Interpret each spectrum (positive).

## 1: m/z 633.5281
149.0543:4 165.1280:5[C11H17O+] 187.1326:4 189.1096:5 245.2266:7[C18H29+] 253.2503:6[C17H33O+] 263.2346:10[C18H31O+] 279.2296:9[C18H31O2+] 280.2313:4 281.2455:32[C18H33O2+] 282.2434:5 297.2404:12[C18H33O3+] 298.2526:5 299.2564:100[C18H35O3+] 300.2580:18 301.2663:5 315.2515:13[C18H35O4+] 316.2534:4 317.2679:45[C18H37O4+] 318.2680:7 337.1061:4 339.2502:3
Assignment: The ion is C36H73O8+. Class: Fatty Acyls. (p = 1.00). Observed at 5.6 min.

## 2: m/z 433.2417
97.1015:7[C7H13+] 125.0975:11[C8H13O+] 171.1002:14[C9H15O3+] 189.1110:19[C9H17O4+] 227.1281:61[C12H19O4+] 228.1339:8 245.1372:100[C12H21O5+ loss of C9H16O4] 246.1419:16 247.1485:3 397.2171:18 398.2205:5 415.2338:46[C21H35O8+ loss of H2O] 416.2388:12 431.2136:4 433.2477:9[C21H37O9+ (precursor)]
Assignment: Tentative composition C21H37O9+. Observed at 4.3 min.

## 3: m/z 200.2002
85.1022:100[C6H13+ loss of C6H13NO] 99.1164:30[C7H15+ loss of C5H11NO] 141.1217:9 141.1636:38[C10H21+ loss of C2H5NO] 141.9470:4 142.1673:17 163.1439:8 173.1146:9 181.1155:8
Assignment: The ion is C12H26NO+. (p = 0.99). Observed at 5.5 min.

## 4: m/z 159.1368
89.0599:20 101.0576:6 103.0770:15[C5H11O2+ loss of C4H8] 111.1179:5[C8H15+ loss of CH4O2] 117.0862:4 139.0190:6 141.0890:9 159.1386:100[C9H19O2+ (precursor)]
Assignment: C9H19O2+; most likely C9H18O2 as [M+H]+. No structure assigned. (p = 0.94). Observed at 5.0 min.
Structure candidates for C9H18O2 [M+H]+, most likely first: 19% 7-methyloctanoic acid, CC(C)CCCCCC(=O)O | 5% 4-Methyl-octanoic Acid, CCCCC(C)CCC(=O)O | 4% Perlargonic acid, CCCCCCCCC(=O)O | 4% 6-methyloctanoic acid, CCC(C)CCCCC(=O)O | 3% Methyl n-octanoate, CCCCCCCC(=O)OC | 65% other

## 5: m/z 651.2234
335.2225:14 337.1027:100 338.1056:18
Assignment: The ion is C36H36NaO10+. (p = 0.98). Observed at 6.0 min.

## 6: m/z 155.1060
79.0492:1 85.0288:2[C4H5O2+ loss of C5H10] 87.0437:2[C4H7O2+ loss of C5H8] 91.0412:2 91.0529:3[C7H7+ loss of C2H8O2] 93.0693:8[C7H9+ loss of C2H6O2] 95.0865:23[C7H11+ loss of C2H4O2] 96.0786:3 99.0426:2[C5H7O2+ loss of C4H8] 99.0801:2[C6H11O+ loss of C3H4O] 101.0601:3[C5H9O2+ loss of C4H6] 109.0599:1 109.1010:18[C8H13+ loss of CH2O2] 110.1033:2 111.0820:2[C7H11O+ loss of C2H4O] 113.9609:1 118.9810:1 119.0794:4 137.0661:3 137.0944:10[C9H13O+ loss of H2O] 138.0949:1 155.1078:100[C9H15O2+ (precursor)]
Assignment: The ion is C9H15O2+. Class: Lactones. (p = 0.99). Observed at 3.7 min.

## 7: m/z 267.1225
159.0777:4 161.0907:6 171.0830:3 187.0736:10[C12H11O2+ loss of C2H8O3] 204.0776:3 219.0967:3 231.1018:4[C14H15O3+ loss of 2 H2O] 249.1110:100[C14H17O4+ loss of H2O] 250.1142:21
Assignment: C14H19O5+; most likely C14H18O5 as [M+H]+. No structure assigned. (p = 0.95). Observed at 2.9 min.

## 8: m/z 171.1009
83.0869:11[C6H11+ loss of C3H4O3] 97.1012:65[C7H13+ loss of C2H2O3] 107.0871:15[C8H11+ loss of CH2O2 + H2O] 125.0968:100[C8H13O+ loss of CH2O2] 126.1001:7 135.0806:6[C9H11O+ loss of 2 H2O] 143.1047:10 153.0914:8[C9H13O2+ loss of H2O] 171.1012:10[C9H15O3+ (precursor)]
Assignment: The ion is C9H15O3+. (p = 0.98). Observed at 3.1 min.

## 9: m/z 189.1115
83.0823:1 97.0670:1 97.1022:7[C7H13+ loss of C2H4O4] 98.1026:2 99.1141:1 107.0867:3[C8H11+ loss of CH6O4] 109.0971:1 111.0831:1 111.9560:1 117.0714:1 125.0953:16[C8H13O+ loss of CH2O2 + H2O] 126.0973:1 135.0802:1[C9H11O+ loss of 3 H2O] 143.1046:1 143.1206:1 153.0890:2 171.0254:1 171.1020:11[C9H15O3+ loss of H2O] 172.1049:1 189.1107:100[C9H17O4+ (precursor)]
Assignment: Level 2: Azelaic acid | C9H16O4 | [M+H]+ | O=C(O)CCCCCCCC(=O)O. Class: Fatty Acyls. Observed at 3.1 min.

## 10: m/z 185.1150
81.0694:5[C6H9+ loss of C4H8O3] 83.0516:7 93.0555:6[C3H9O3+ loss of C7H8] 93.0723:10 93.9719:6 95.0866:10[C7H11+ loss of C3H6O3] 97.0669:15 97.1002:8[C7H13+ loss of C3H4O3] 101.0569:7 111.0940:5 111.1173:24[C8H15+ loss of C2H2O3] 112.1147:5 119.0937:7 121.1030:12[C9H13+ loss of CH2O2 + H2O] 130.1218:8 139.1103:55[C9H15O+ loss of CH2O2] 145.1091:7 161.9850:7 163.1116:10 167.0868:7 169.0864:4[C9H13O3+ loss of CH4] 185.1164:100[C10H17O3+ (precursor)]
Assignment: The ion is C10H17O3+. (p = 0.92). Observed at 3.5 min.

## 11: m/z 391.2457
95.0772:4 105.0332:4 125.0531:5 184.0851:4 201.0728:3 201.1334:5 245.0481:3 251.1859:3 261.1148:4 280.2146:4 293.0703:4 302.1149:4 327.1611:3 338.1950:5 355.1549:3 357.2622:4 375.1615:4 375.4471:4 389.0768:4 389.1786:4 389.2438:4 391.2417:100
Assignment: Not annotated. Observed at 5.8 min.

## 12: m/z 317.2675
95.0859:21[C7H11+] 97.1027:22[C7H13+] 109.1021:13[C8H13+] 111.1160:9[C8H15+] 123.1172:10[C9H15+ loss of C9H22O4] 125.1316:10[C9H17+ loss of C9H20O4] 127.1114:9[C8H15O+ loss of C10H22O3] 135.1186:9[C10H15+ loss of C8H22O4] 141.1283:8[C9H17O+ loss of C9H20O3] 149.0600:71 150.0622:15 155.1435:12[C10H19O+ loss of C8H18O3] 161.1324:8[C12H17+ loss of C6H20O4] 187.1273:8 245.2226:19 253.2519:10[C17H33O+ loss of CH2O2 + H2O] 263.2356:37[C18H31O+ loss of 3 H2O] 279.2299:30 281.2477:54[C18H33O2+ loss of 2 H2O] 282.2525:10 299.2580:100[C18H35O3+ loss of H2O] 300.2617:13
Assignment: The ion is C18H37O4+. (p = 1.00). Observed at 5.6 min.

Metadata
Organism: Homo sapiens
Instrument: maXis
Sample: method: reverse phase C18, positive ESI, maXis II; extract: 80% methanol; clinical group: deceased; material: skin swab; treatment: decomposition of donor body outdoors
Dataset: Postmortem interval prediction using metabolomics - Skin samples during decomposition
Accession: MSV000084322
